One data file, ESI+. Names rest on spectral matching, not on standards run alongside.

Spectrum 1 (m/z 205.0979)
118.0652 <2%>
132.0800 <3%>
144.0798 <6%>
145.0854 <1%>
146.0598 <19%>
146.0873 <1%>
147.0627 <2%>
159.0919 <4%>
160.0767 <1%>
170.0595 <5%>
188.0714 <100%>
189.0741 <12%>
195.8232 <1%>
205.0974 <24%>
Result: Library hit: Tryptophan; C11H12N2O2; [M+H]+; C(N)(Cc1c[nH]c2ccccc12)C(=O)O. Alternative with the same formula: O=C(O)CNCc1c[nH]c2ccccc12. Retention 84 s.
Peak formulas, by exact mass: 205.0974 C11H13N2O2+ (precursor); 188.0714 C11H10NO2+; 170.0595 C11H8NO+; 159.0919 C10H11N2+; 146.0598 C9H8NO+; 144.0798 C10H10N+; 132.0800 C9H10N+; 118.0652 C8H8N+

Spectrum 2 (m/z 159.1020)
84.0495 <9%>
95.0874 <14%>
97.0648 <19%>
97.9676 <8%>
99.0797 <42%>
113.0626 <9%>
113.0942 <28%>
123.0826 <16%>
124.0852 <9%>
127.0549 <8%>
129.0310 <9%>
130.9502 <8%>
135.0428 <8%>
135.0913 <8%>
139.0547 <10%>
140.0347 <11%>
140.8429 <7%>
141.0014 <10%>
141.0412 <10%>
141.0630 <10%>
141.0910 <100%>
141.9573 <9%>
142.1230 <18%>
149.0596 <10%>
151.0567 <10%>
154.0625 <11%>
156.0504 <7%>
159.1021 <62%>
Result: Ion formula C8H15O3+; adduct and structure open. Confidence 0.99. Retention 110 s.
Candidates for C8H14O3 [M+H]+, with the chance of each: 5-Oxooctanoic acid, CCCC(=O)CCCC(=O)O 0.06; Mollisilactone, CC(C)CC1CC(O)C(=O)O1 0.05; 4-(2-hydroxyethyl)-3,4-dimethyloxolan-2-one, CC1C(=O)OCC1(C)CCO 0.04; 4-hydroxy-4-propan-2-yloxan-2-one, CC(C)C1(O)CCOC(=O)C1 0.04; none of these 0.81
Peak formulas, by exact mass: 159.1021 C8H15O3+ (precursor); 141.0910 C8H13O2+; 99.0797 C6H11O+; 97.0648 C6H9O+

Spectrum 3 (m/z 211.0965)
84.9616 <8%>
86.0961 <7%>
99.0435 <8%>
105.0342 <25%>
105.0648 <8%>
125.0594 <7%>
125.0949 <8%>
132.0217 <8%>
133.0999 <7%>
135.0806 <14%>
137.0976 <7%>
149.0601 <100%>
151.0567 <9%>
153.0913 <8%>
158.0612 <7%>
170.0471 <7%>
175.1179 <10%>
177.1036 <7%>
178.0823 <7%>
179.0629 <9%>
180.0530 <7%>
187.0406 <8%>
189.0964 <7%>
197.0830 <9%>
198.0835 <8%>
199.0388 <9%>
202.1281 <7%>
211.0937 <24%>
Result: Ion formula C11H15O4+; adduct and structure open. Confidence 0.95. Retention 155 s.
Peak formulas, by exact mass: 153.0913 C9H13O2+; 149.0601 C9H9O2+; 137.0976 C9H13O+; 135.0806 C9H11O+; 133.0999 C10H13+; 125.0949 C8H13O+; 125.0594 C7H9O2+; 105.0342 C7H5O+; 99.0435 C5H7O2+

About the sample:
Species: Homo sapiens
MS platform: maXis (Bruker Daltonics maXis series)
Preparation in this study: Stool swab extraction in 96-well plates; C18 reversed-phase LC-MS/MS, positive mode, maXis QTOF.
Material: human stool
Study: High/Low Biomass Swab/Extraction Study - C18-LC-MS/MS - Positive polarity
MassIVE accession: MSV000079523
